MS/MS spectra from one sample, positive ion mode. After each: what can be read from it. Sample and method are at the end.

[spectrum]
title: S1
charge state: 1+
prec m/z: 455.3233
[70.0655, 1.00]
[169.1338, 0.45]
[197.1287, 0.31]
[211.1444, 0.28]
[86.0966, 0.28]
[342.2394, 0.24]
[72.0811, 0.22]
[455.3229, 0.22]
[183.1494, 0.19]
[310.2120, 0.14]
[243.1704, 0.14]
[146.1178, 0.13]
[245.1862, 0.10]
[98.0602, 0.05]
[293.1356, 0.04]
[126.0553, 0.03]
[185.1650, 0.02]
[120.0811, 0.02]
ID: Likely formula C23H42N4O5 ([M+H]+, ion C23H43N4O5+). (p = 1.00). Elutes at 8.6 min.
Fragment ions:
  455.3229 C23H43N4O5+ precursor
  342.2394 C17H32N3O4+
  310.2120 C16H28N3O3+
  245.1862 C12H25N2O3+
  243.1704 C12H23N2O3+
  211.1444 C11H19N2O2+
  197.1287 C10H17N2O2+
  183.1494 C10H19N2O+
  169.1338 C9H17N2O+
  146.1178 C7H16NO2+
  98.0602 C5H8NO+
  86.0966 C5H12N+
  72.0811 C4H10N+
  70.0655 C4H8N+

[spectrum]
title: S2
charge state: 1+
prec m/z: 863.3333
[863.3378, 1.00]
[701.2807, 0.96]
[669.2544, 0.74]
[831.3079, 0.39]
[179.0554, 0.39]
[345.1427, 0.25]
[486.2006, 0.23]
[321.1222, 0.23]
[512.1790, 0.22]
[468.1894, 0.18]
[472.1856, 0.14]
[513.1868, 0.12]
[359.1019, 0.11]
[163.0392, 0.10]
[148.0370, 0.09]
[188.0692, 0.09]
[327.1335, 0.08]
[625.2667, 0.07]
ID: Likely formula C41H52N4O15 ([M+Na]+, ion C41H52N4NaO15+). Class: Tetrapyrroles and derivatives. (p = 0.92). Elutes at 8.6 min.
Fragment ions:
  863.3378 C41H52N4NaO15+ precursor
  831.3079 C40H48N4NaO14+ (loss of CH4O)
  701.2807 C35H42N4NaO10+
  486.2006 C26H29N3NaO5+
  468.1894 C26H27N3NaO4+
  345.1427 C16H22N2NaO5+
  321.1222 C17H18N2NaO3+
  188.0692 C9H11NNaO2+
  179.0554 C6H11O6+
  163.0392 C9H7O3+
  148.0370 C6H7NNaO2+
Chance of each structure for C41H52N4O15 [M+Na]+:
  COC(=O)C1C(=O)c2c([nH]c(Cc3[nH]c(C=O)c(C)c3CCOC3OC(CO)C(O)C(O)C3O)c2C)C1c1[nH]c(CC2NC(=O)C(C(O)CO)=C2C)c(C)c1CCC(=O)O 20%
  COC(=O)C1C(=O)c2c([nH]c(Cc3[nH]c(C=O)c(C)c3CCO)c2C)C1c1[nH]c(CC2NC(=O)C(C(O)CO)=C2C)c(C)c1CCC(=O)OC1OC(CO)C(O)C(O)C1O (in silico) 6%
  something else 74%

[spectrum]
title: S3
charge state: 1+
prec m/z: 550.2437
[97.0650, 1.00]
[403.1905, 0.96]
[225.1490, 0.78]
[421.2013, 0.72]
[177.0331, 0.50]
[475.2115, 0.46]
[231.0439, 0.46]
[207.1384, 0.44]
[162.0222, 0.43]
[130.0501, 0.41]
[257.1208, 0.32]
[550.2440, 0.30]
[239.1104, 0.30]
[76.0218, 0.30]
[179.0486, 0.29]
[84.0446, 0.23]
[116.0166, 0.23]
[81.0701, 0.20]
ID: Likely formula C23H39N3O10S ([M+H]+, ion C23H40N3O10S+). (p = 0.93). Elutes at 8.7 min.
Fragment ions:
  550.2440 C23H40N3O10S+ precursor
  475.2115 C21H35N2O8S+ (loss of C2H5NO2)
  421.2013 C18H33N2O7S+
  403.1905 C18H31N2O6S+
  257.1208 C13H21O3S+
  239.1104 C13H19O2S+
  225.1490 C13H21O3+
  207.1384 C13H19O2+
  162.0222 C5H8NO3S+
  130.0501 C5H8NO3+
  116.0166 C4H6NOS+
  97.0650 C6H9O+
  84.0446 C4H6NO+
  81.0701 C6H9+
  76.0218 C2H6NS+

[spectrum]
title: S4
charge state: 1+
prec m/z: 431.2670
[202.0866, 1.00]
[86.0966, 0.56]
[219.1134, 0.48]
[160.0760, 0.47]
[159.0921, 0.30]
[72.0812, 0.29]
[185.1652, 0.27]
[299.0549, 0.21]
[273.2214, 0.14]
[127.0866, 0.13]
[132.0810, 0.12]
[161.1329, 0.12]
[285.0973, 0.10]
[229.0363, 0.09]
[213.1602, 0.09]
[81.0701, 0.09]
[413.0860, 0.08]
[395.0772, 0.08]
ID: Likely formula C23H34N4O4 ([M+H]+, ion C23H35N4O4+). Class: Carboxylic acids and derivatives. (p = 0.95). Elutes at 8.7 min.
Fragment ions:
  273.2214 C19H29O+
  219.1134 C12H15N2O2+
  213.1602 C11H21N2O2+
  202.0866 C12H12NO2+
  185.1652 C10H21N2O+
  161.1329 C12H17+
  160.0760 C10H10NO+
  159.0921 C10H11N2+
  132.0810 C9H10N+
  127.0866 C6H11N2O+
  86.0966 C5H12N+
  81.0701 C6H9+
  72.0812 C4H10N+
Chance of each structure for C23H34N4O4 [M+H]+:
  COC(=O)C(Cc1c[nH]c2ccccc12)NC(=O)C(CC(C)C)NC(=O)C(N)C(C)C 23%
  COC(=O)C(Cc1c[nH]c2ccccc12)NC(=O)C(NC(=O)C(N)CC(C)C)C(C)C (in silico) 9%
  something else 68%

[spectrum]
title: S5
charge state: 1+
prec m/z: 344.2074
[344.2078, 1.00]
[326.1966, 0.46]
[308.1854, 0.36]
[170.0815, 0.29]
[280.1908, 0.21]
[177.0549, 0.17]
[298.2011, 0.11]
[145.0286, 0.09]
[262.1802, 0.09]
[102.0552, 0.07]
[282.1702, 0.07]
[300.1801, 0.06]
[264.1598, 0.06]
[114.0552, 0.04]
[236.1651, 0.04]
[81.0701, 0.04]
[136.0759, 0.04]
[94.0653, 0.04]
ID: Likely formula C17H29NO6 ([M+H]+, ion C17H30NO6+). (p = 0.82). Elutes at 8.7 min.
Fragment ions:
  344.2078 C17H30NO6+ precursor
  326.1966 C17H28NO5+ (loss of H2O)
  308.1854 C17H26NO4+ (loss of 2 H2O)
  300.1801 C15H26NO5+ (loss of C2H4O)
  298.2011 C16H28NO4+ (loss of CH2O2)
  282.1702 C15H24NO4+ (loss of C2H6O2)
  280.1908 C16H26NO3+ (loss of CH2O2 + H2O)
  264.1598 C15H22NO3+ (loss of C2H8O3)
  262.1802 C16H24NO2+ (loss of CH6O4)
  236.1651 C14H22NO2+
  177.0549 C10H9O3+
  170.0815 C8H12NO3+
  145.0286 C9H5O2+
  136.0759 C8H10NO+
  114.0552 C5H8NO2+
  102.0552 C4H8NO2+
  94.0653 C6H8N+
  81.0701 C6H9+

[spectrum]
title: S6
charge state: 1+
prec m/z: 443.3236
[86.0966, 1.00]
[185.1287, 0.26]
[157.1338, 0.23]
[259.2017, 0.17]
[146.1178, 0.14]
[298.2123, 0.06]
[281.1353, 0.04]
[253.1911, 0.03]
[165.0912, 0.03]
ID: Likely formula C22H42N4O5 ([M+H]+, ion C22H43N4O5+). Class: Polypeptides. (p = 0.98). Elutes at 8.7 min.
Fragment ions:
  298.2123 C15H28N3O3+
  259.2017 C13H27N2O3+
  185.1287 C9H17N2O2+
  157.1338 C8H17N2O+
  146.1178 C7H16NO2+
  86.0966 C5H12N+

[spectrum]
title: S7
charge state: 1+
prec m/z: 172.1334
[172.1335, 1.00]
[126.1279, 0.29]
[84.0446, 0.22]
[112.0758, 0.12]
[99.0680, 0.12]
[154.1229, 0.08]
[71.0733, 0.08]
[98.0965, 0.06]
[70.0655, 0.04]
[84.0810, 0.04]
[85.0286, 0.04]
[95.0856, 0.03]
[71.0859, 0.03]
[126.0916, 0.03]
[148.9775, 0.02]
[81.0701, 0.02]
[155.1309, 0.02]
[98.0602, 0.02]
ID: Likely formula C9H17NO2 ([M+H]+, ion C9H18NO2+). (p = 0.97). Elutes at 8.8 min.
Fragment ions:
  172.1335 C9H18NO2+ precursor
  154.1229 C9H16NO+ (loss of H2O)
  126.1279 C8H16N+ (loss of CH2O2)
  126.0916 C7H12NO+ (loss of C2H6O)
  112.0758 C6H10NO+ (loss of C3H8O)
  98.0965 C6H12N+ (loss of C3H6O2)
  98.0602 C5H8NO+ (loss of C4H10O)
  95.0856 C7H11+ (loss of C2H7NO2)
  85.0286 C4H5O2+ (loss of C5H13N)
  84.0810 C5H10N+ (loss of C4H8O2)
  84.0446 C4H6NO+ (loss of C5H12O)
  81.0701 C6H9+ (loss of C3H9NO2)
  71.0859 C5H11+
  70.0655 C4H8N+

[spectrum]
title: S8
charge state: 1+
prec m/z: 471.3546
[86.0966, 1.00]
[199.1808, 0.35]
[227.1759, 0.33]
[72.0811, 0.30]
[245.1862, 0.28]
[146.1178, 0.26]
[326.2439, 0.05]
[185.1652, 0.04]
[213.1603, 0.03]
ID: Likely formula C24H46N4O5 ([M+H]+, ion C24H47N4O5+). (p = 0.98). Elutes at 8.8 min.
Fragment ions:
  326.2439 C17H32N3O3+
  245.1862 C12H25N2O3+
  227.1759 C12H23N2O2+
  199.1808 C11H23N2O+
  185.1652 C10H21N2O+
  146.1178 C7H16NO2+
  86.0966 C5H12N+
  72.0811 C4H10N+

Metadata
Study organism: Solanum lycopersicum
Instrument: Q Exactive
Study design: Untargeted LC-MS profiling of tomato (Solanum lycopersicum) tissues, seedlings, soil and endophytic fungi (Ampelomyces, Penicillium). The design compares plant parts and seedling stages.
Extract: methanol-water (1:1)
Method: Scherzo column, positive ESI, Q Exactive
Data set: Tomato Endophyte Positive Mode
MassIVE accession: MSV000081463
